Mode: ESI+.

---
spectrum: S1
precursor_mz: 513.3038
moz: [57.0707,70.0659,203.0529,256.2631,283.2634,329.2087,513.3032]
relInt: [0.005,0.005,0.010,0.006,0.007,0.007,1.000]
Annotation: No annotation. CE 27.5.

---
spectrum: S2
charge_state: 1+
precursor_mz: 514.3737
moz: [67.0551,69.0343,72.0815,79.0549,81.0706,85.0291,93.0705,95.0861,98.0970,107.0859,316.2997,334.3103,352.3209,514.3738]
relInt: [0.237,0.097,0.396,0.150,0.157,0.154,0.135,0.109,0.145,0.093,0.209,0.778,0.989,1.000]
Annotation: Composition C28H52NO7+; not identified further. Confidence 0.91. CE 27.5.
Annotated peaks: 514.3738 C28H52NO7+ (precursor) | 352.3209 C22H42NO2+ | 334.3103 C22H40NO+ | 316.2997 C22H38N+ | 107.0859 C8H11+ | 98.0970 C6H12N+ | 95.0861 C7H11+ | 93.0705 C7H9+ | 85.0291 C4H5O2+ | 81.0706 C6H9+ | 79.0549 C6H7+ | 72.0815 C4H10N+ | 69.0343 C4H5O+ | 67.0551 C5H7+

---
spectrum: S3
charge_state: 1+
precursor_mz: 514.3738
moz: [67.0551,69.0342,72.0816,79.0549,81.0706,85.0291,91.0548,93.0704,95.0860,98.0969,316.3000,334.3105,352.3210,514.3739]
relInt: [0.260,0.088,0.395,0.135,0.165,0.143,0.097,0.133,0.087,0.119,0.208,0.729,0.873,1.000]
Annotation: Composition C28H52NO7+; not identified further. Confidence 0.91. CE 27.5.
Annotated peaks: 514.3739 C28H52NO7+ (precursor) | 352.3210 C22H42NO2+ | 334.3105 C22H40NO+ | 316.3000 C22H38N+ | 98.0969 C6H12N+ | 95.0860 C7H11+ | 93.0704 C7H9+ | 91.0548 C7H7+ | 85.0291 C4H5O2+ | 81.0706 C6H9+ | 79.0549 C6H7+ | 72.0816 C4H10N+ | 69.0342 C4H5O+ | 67.0551 C5H7+

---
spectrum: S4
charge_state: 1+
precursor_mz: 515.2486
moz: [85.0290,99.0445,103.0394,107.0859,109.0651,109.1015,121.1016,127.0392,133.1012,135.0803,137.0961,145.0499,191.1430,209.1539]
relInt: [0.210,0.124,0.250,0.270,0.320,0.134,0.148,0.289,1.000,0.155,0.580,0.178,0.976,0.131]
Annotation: Composition C25H39O11+; not identified further. Likely class: Saccharolipids. Confidence 1.00. CE 27.5.
Annotated peaks: 209.1539 C13H21O2+ | 191.1430 C13H19O+ | 145.0499 C6H9O4+ | 137.0961 C9H13O+ | 135.0803 C9H11O+ | 133.1012 C10H13+ | 127.0392 C6H7O3+ | 121.1016 C9H13+ | 109.1015 C8H13+ | 109.0651 C7H9O+ | 107.0859 C8H11+ | 103.0394 C4H7O3+ | 99.0445 C5H7O2+ | 85.0290 C4H5O2+

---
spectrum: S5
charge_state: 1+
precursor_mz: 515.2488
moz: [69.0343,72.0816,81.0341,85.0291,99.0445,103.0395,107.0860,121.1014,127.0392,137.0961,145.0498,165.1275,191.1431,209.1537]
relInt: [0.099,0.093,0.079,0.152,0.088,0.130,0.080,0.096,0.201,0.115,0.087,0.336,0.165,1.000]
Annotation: Composition C25H39O11+; not identified further. Confidence 1.00. CE 27.5.
Annotated peaks: 209.1537 C13H21O2+ | 191.1431 C13H19O+ | 165.1275 C11H17O+ | 145.0498 C6H9O4+ | 137.0961 C9H13O+ | 127.0392 C6H7O3+ | 121.1014 C9H13+ | 107.0860 C8H11+ | 103.0395 C4H7O3+ | 99.0445 C5H7O2+ | 85.0291 C4H5O2+ | 81.0341 C5H5O+ | 69.0343 C4H5O+

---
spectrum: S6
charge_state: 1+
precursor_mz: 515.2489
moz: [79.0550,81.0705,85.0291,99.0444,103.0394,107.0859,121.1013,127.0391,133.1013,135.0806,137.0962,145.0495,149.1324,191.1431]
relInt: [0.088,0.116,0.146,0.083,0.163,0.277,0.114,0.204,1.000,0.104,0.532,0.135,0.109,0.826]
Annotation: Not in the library, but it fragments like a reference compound (CC1=C(C=CC(C)OC2OC(CO)C(O)C(O)C2OC2OCC(O)(CO)C2O)C(C)(C)CC(=O)C1) offset by +12.0000 = +C. 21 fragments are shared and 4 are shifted. So [M+H]+ of C25H38O11. The scaffold is a hypothesis. CE 27.5.
Annotated peaks: 191.1431 C13H19O+ | 149.1324 C11H17+ | 145.0495 C6H9O4+ | 137.0962 C9H13O+ | 135.0806 C9H11O+ | 133.1013 C10H13+ | 121.1013 C9H13+ | 107.0859 C8H11+ | 85.0291 C4H5O2+ | 81.0705 C6H9+ | 79.0550 C6H7+

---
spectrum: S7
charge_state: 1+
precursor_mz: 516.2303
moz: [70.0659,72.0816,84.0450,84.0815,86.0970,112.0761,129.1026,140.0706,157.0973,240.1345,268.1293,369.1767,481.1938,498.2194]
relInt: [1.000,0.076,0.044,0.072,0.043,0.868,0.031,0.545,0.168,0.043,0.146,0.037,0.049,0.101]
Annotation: C21H34N5O10+; most likely C21H33N5O10 as [M+H]+. No structure assigned. Likely class: Polypeptides. Confidence 0.97. CE 27.5.
Chance of each structure for C21H33N5O10 [M+H]+: CC(=O)N1CCCC1C(=O)NC(CCC(N)=O)C(=O)NC(C(=O)NC(CCC(=O)O)C(=O)O)C(C)O (in silico): 19% | other: 81%
Annotated peaks: 498.2194 C21H32N5O9+ | 481.1938 C21H29N4O9+ | 268.1293 C12H18N3O4+ | 240.1345 C11H18N3O3+ | 157.0973 C7H13N2O2+ | 140.0706 C7H10NO2+ | 112.0761 C6H10NO+ | 86.0970 C5H12N+ | 84.0815 C5H10N+ | 84.0450 C4H6NO+ | 72.0816 C4H10N+ | 70.0659 C4H8N+

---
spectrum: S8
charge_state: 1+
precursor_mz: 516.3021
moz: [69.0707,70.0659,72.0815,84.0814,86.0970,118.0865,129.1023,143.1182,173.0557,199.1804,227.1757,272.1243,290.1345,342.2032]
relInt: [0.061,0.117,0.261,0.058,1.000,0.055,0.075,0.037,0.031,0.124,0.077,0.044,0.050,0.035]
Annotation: C23H42N5O8+; most likely C23H41N5O8 as [M+H]+. No structure assigned. Likely class: Polypeptides. Confidence 0.93. CE 27.5.
Annotated peaks: 290.1345 C11H20N3O6+ | 272.1243 C11H18N3O5+ | 227.1757 C12H23N2O2+ | 199.1804 C11H23N2O+ | 129.1023 C6H13N2O+ | 118.0865 C5H12NO2+ | 86.0970 C5H12N+ | 84.0814 C5H10N+ | 72.0815 C4H10N+ | 70.0659 C4H8N+ | 69.0707 C5H9+

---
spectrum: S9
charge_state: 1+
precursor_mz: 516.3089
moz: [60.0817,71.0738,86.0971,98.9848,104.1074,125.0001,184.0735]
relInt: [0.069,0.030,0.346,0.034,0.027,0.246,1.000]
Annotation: LPC 18:4, C26H46NO7P, [M+H]+; lysophosphatidylcholine by its class-specific fragments. CE 27.5.
Annotated peaks: 184.0735 C5H15NO4P+ | 125.0001 C2H6O4P+ | 86.0971 C5H12N+ | 60.0817 C3H10N+

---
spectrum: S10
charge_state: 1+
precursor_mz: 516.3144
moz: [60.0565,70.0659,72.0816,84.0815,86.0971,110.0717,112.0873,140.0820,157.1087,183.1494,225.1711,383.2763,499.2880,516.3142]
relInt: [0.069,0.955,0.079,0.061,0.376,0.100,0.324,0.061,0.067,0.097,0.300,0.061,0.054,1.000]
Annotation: C22H42N7O7+; most likely C22H41N7O7 as [M+H]+. No structure assigned. Confidence 0.93. CE 27.5.
Annotated peaks: 516.3142 C22H42N7O7+ (precursor) | 499.2880 C22H39N6O7+ | 225.1711 C11H21N4O+ | 183.1494 C10H19N2O+ | 157.1087 C6H13N4O+ | 140.0820 C6H10N3O+ | 112.0873 C5H10N3+ | 110.0717 C5H8N3+ | 86.0971 C5H12N+ | 84.0815 C5H10N+ | 72.0816 C4H10N+ | 70.0659 C4H8N+

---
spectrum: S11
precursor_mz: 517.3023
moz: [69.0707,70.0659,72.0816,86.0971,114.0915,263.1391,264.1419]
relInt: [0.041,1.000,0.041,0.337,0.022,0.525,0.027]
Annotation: No annotation. CE 27.5.

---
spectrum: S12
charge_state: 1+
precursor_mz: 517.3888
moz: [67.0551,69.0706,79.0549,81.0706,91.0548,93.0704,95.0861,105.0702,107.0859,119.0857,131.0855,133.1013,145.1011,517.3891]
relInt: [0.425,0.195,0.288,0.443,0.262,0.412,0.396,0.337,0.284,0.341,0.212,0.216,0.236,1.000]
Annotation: Composition C32H53O5+; not identified further. Confidence 0.98. CE 27.5.
Annotated peaks: 517.3891 C32H53O5+ (precursor) | 145.1011 C11H13+ | 133.1013 C10H13+ | 131.0855 C10H11+ | 119.0857 C9H11+ | 107.0859 C8H11+ | 105.0702 C8H9+ | 95.0861 C7H11+ | 93.0704 C7H9+ | 91.0548 C7H7+ | 81.0706 C6H9+ | 79.0549 C6H7+ | 69.0706 C5H9+ | 67.0551 C5H7+

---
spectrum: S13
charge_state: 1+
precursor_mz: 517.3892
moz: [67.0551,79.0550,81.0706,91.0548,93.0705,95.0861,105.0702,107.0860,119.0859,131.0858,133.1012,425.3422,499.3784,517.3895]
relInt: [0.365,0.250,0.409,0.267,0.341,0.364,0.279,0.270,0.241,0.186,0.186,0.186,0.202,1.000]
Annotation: Composition C32H53O5+; not identified further. Confidence 0.98. CE 27.5.
Annotated peaks: 517.3895 C32H53O5+ (precursor) | 499.3784 C32H51O4+ | 425.3422 C29H45O2+ | 133.1012 C10H13+ | 131.0858 C10H11+ | 119.0859 C9H11+ | 107.0860 C8H11+ | 105.0702 C8H9+ | 95.0861 C7H11+ | 93.0705 C7H9+ | 91.0548 C7H7+ | 81.0706 C6H9+ | 79.0550 C6H7+ | 67.0551 C5H7+

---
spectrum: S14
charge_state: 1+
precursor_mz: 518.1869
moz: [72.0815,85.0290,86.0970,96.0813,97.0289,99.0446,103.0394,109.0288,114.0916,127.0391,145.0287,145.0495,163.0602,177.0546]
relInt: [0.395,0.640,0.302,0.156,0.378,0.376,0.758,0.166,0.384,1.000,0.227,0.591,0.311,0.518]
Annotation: Composition C22H32NO13+; not identified further. Confidence 1.00. CE 27.5.
Annotated peaks: 177.0546 C10H9O3+ | 163.0602 C6H11O5+ | 145.0495 C6H9O4+ | 145.0287 C9H5O2+ | 127.0391 C6H7O3+ | 109.0288 C6H5O2+ | 103.0394 C4H7O3+ | 99.0446 C5H7O2+ | 97.0289 C5H5O2+ | 85.0290 C4H5O2+

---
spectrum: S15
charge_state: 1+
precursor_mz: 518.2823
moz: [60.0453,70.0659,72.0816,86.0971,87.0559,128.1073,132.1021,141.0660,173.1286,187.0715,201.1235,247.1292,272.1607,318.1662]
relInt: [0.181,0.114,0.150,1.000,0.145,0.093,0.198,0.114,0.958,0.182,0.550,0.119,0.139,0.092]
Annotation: C22H40N5O9+; most likely C22H39N5O9 as [M+H]+. No structure assigned. Likely class: Carboxylic acids and derivatives. Confidence 0.98. CE 27.5.
Annotated peaks: 318.1662 C13H24N3O6+ | 272.1607 C12H22N3O4+ | 247.1292 C10H19N2O5+ | 201.1235 C9H17N2O3+ | 187.0715 C7H11N2O4+ | 173.1286 C8H17N2O2+ | 141.0660 C6H9N2O2+ | 132.1021 C6H14NO2+ | 128.1073 C7H14NO+ | 87.0559 C3H7N2O+ | 86.0971 C5H12N+ | 72.0816 C4H10N+ | 70.0659 C4H8N+ | 60.0453 C2H6NO+

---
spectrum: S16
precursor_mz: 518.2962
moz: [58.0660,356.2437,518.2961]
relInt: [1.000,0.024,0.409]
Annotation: No annotation. CE 27.5.

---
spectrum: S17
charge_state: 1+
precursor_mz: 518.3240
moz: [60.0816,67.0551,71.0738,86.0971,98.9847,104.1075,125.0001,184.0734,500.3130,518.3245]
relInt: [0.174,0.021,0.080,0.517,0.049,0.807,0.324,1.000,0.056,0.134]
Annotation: LPC 18:3, C26H48NO7P, [M+H]+; lysophosphatidylcholine by its class-specific fragments. The chain is known only by its carbons and double bonds. CE 27.5.
Annotated peaks: 518.3245 C26H49NO7P+ (precursor) | 500.3130 C26H47NO6P+ | 184.0734 C5H15NO4P+ | 125.0001 C2H6O4P+ | 104.1075 C5H14NO+ | 98.9847 H4O4P+ | 86.0971 C5H12N+ | 60.0816 C3H10N+

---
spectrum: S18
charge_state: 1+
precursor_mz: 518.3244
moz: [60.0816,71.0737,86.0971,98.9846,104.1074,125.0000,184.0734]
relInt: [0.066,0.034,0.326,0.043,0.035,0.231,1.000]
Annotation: Fragments are those of a lysophosphatidylcholine. Mass fits LPC 18:3, C26H48NO7P, as [M+H]+. The chain is known only by its carbons and double bonds. CE 27.5.
Annotated peaks: 184.0734 C5H15NO4P+ | 125.0000 C2H6O4P+ | 98.9846 H4O4P+ | 86.0971 C5H12N+ | 60.0816 C3H10N+

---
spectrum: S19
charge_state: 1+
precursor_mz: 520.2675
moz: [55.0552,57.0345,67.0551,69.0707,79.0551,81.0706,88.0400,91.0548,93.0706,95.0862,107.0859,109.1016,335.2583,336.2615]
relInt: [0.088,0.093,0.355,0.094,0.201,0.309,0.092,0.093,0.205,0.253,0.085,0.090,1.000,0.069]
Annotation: Composition C24H43NO9P+; not identified further. Likely class: Glycerophospholipids. Confidence 0.99. CE 27.5.
Annotated peaks: 335.2583 C21H35O3+ | 109.1016 C8H13+ | 107.0859 C8H11+ | 95.0862 C7H11+ | 93.0706 C7H9+ | 91.0548 C7H7+ | 88.0400 C3H6NO2+ | 81.0706 C6H9+ | 79.0551 C6H7+ | 69.0707 C5H9+ | 67.0551 C5H7+ | 57.0345 C3H5O+ | 55.0552 C4H7+

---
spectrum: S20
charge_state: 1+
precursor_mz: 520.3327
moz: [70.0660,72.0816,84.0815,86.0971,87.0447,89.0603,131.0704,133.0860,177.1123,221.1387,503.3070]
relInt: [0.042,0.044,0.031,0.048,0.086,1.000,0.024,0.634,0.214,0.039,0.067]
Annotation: Level 2: undecaethylene glycol | C22H46O12 | [M+NH4]+ | OCCOCCOCCOCCOCCOCCOCCOCCOCCOCCOCCO Regioisomers cannot be ruled out by MS2. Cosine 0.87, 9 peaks. CE 27.5.
Annotated peaks: 503.3070 C22H47O12+ | 221.1387 C10H21O5+ (*CCOCCOCCOCCOCCO) | 177.1123 C8H17O4+ (*CCOCCOCCOCCO) | 133.0860 C6H13O3+ (*CCOCCOCCO) | 131.0704 C6H11O3+ | 89.0603 C4H9O2+ (*CCOCCO) | 87.0447 C4H7O2+

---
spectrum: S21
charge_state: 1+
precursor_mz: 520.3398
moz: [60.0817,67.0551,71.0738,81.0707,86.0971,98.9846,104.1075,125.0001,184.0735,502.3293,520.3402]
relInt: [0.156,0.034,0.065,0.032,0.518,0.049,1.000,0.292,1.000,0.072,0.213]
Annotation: Lipid: LPC 18:2 (C26H50NO7P, [M+H]+). Double-bond position and branching are not determined. CE 27.5.
Annotated peaks: 520.3402 C26H51NO7P+ (precursor) | 502.3293 C26H49NO6P+ | 184.0735 C5H15NO4P+ | 125.0001 C2H6O4P+ | 104.1075 C5H14NO+ | 98.9846 H4O4P+ | 86.0971 C5H12N+ | 60.0817 C3H10N+

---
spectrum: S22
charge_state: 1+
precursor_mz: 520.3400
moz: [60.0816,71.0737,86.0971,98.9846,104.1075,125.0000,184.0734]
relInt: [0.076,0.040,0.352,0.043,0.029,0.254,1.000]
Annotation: LPC 18:2, C26H50NO7P, [M+H]+; lysophosphatidylcholine by its class-specific fragments. CE 27.5.
Annotated peaks: 184.0734 C5H15NO4P+ | 125.0000 C2H6O4P+ | 98.9846 H4O4P+ | 86.0971 C5H12N+ | 60.0816 C3H10N+

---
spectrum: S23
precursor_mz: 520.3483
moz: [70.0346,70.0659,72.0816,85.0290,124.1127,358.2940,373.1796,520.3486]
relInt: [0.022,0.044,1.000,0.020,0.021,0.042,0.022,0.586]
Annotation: No annotation. CE 27.5.

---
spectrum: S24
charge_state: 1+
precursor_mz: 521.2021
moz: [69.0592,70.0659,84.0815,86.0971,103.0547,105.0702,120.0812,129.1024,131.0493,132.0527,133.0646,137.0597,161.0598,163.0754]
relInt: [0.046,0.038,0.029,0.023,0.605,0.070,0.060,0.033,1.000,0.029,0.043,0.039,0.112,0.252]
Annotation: Composition C26H33O11+; not identified further. Confidence 1.00. CE 27.5.
Annotated peaks: 163.0754 C10H11O2+ | 161.0598 C10H9O2+ | 133.0646 C9H9O+ | 131.0493 C9H7O+ | 105.0702 C8H9+ | 103.0547 C8H7+

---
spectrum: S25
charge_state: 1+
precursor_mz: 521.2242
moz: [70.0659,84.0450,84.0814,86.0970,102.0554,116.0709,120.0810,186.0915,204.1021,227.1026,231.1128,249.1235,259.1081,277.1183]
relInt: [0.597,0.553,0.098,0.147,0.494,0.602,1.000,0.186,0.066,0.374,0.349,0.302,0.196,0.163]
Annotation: C24H33N4O9+; most likely C24H32N4O9 as [M+H]+. No structure assigned. Likely class: Polypeptides. Confidence 1.00. CE 27.5.
Chance of each structure for C24H32N4O9 [M+H]+: NC(CCC(=O)O)C(=O)NC(Cc1ccccc1)C(=O)NC(CCC(=O)O)C(=O)N1CCCC1C(=O)O (in silico): 18% | other: 82%
Annotated peaks: 277.1183 C14H17N2O4+ | 259.1081 C14H15N2O3+ | 249.1235 C13H17N2O3+ | 231.1128 C13H15N2O2+ | 227.1026 C10H15N2O4+ | 204.1021 C12H14NO2+ | 186.0915 C12H12NO+ | 120.0810 C8H10N+ | 116.0709 C5H10NO2+ | 102.0554 C4H8NO2+ | 86.0970 C5H12N+ | 84.0814 C5H10N+ | 84.0450 C4H6NO+ | 70.0659 C4H8N+

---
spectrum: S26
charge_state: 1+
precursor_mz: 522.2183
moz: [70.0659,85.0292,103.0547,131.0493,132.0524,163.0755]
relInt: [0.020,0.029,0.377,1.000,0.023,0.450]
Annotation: C22H36NO13+; most likely C22H32O13 as [M+NH4]+. No structure assigned. Confidence 1.00. CE 27.5.
Annotated peaks: 163.0755 C10H11O2+ | 131.0493 C9H7O+ | 103.0547 C8H7+

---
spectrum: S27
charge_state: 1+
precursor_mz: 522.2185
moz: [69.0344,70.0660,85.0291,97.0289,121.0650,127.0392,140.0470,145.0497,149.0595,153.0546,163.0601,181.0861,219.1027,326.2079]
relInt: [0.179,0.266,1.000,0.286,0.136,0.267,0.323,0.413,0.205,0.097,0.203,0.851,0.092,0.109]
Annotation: Composition C22H36NO13+; not identified further. Likely class: Organooxygen compounds. Confidence 1.00. CE 27.5.
Annotated peaks: 219.1027 C13H15O3+ | 181.0861 C10H13O3+ | 163.0601 C6H11O5+ | 153.0546 C8H9O3+ | 149.0595 C9H9O2+ | 145.0497 C6H9O4+ | 140.0470 C7H8O3+• | 127.0392 C6H7O3+ | 121.0650 C8H9O+ | 97.0289 C5H5O2+ | 85.0291 C4H5O2+ | 69.0344 C4H5O+

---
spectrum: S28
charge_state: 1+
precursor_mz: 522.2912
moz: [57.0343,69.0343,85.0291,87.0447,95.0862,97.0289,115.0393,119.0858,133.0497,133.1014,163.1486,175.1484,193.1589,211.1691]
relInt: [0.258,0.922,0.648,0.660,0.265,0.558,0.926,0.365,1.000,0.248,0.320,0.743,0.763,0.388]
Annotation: C24H44NO11+; most likely C24H40O11 as [M+NH4]+. No structure assigned. Confidence 0.97. CE 27.5.
Annotated peaks: 211.1691 C13H23O2+ | 193.1589 C13H21O+ | 175.1484 C13H19+ | 163.1486 C12H19+ | 133.1014 C10H13+ | 133.0497 C5H9O4+ | 119.0858 C9H11+ | 115.0393 C5H7O3+ | 97.0289 C5H5O2+ | 95.0862 C7H11+ | 87.0447 C4H7O2+ | 85.0291 C4H5O2+ | 69.0343 C4H5O+ | 57.0343 C3H5O+

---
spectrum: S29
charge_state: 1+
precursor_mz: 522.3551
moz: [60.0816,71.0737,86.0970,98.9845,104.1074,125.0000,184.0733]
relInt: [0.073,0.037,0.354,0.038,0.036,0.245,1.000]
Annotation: Level 3: LPC 18:1 | C26H52NO7P | [M+H]+. CE 27.5.
Annotated peaks: 184.0733 C5H15NO4P+ | 125.0000 C2H6O4P+ | 86.0970 C5H12N+ | 60.0816 C3H10N+

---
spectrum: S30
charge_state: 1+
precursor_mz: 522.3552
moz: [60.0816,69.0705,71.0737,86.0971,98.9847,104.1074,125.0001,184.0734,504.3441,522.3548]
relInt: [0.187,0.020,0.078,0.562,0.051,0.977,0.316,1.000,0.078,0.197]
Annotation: lysophosphatidylcholine; LPC 18:1; C26H52NO7P; [M+H]+. CE 27.5.
Annotated peaks: 522.3548 C26H53NO7P+ (precursor) | 184.0734 C5H15NO4P+ | 125.0001 C2H6O4P+ | 104.1074 C5H14NO+ | 98.9847 H4O4P+ | 86.0971 C5H12N+ | 60.0816 C3H10N+

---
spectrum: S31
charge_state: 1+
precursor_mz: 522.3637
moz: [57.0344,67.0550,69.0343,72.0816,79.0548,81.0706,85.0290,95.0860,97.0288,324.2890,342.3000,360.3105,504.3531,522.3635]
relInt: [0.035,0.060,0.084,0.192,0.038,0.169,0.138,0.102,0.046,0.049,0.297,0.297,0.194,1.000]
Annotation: C26H52NO9+; most likely C26H51NO9 as [M+H]+. No structure assigned. Likely class: Fatty Acyls. Confidence 0.94. CE 27.5.
Annotated peaks: 522.3635 C26H52NO9+ (precursor) | 504.3531 C26H50NO8+ | 360.3105 C20H42NO4+ | 342.3000 C20H40NO3+ | 97.0288 C5H5O2+ | 95.0860 C7H11+ | 85.0290 C4H5O2+ | 81.0706 C6H9+ | 79.0548 C6H7+ | 72.0816 C4H10N+ | 69.0343 C4H5O+ | 67.0550 C5H7+ | 57.0344 C3H5O+

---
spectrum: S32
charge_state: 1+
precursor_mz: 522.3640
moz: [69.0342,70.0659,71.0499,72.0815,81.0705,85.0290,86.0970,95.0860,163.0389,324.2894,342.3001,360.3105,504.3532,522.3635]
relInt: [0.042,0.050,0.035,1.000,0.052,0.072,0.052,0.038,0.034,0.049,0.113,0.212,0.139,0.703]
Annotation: C26H52NO9+; most likely C26H51NO9 as [M+H]+. No structure assigned. Likely class: Fatty Acyls. Confidence 0.94. CE 27.5.
Annotated peaks: 522.3635 C26H52NO9+ (precursor) | 504.3532 C26H50NO8+ | 360.3105 C20H42NO4+ | 342.3001 C20H40NO3+ | 324.2894 C20H38NO2+ | 86.0970 C5H12N+ | 85.0290 C4H5O2+ | 81.0705 C6H9+ | 72.0815 C4H10N+ | 70.0659 C4H8N+ | 69.0342 C4H5O+

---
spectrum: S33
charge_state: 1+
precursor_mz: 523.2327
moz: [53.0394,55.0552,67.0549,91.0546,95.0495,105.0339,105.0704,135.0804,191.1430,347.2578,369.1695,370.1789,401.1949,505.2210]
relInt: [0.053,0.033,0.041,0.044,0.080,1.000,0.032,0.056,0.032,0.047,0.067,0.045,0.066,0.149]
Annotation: C30H35O8+; most likely C30H34O8 as [M+H]+. No structure assigned. Confidence 0.96. CE 27.5.
Annotated peaks: 369.1695 C22H25O5+ | 135.0804 C9H11O+ | 105.0339 C7H5O+ | 95.0495 C6H7O+ | 91.0546 C7H7+ | 67.0549 C5H7+ | 53.0394 C4H5+
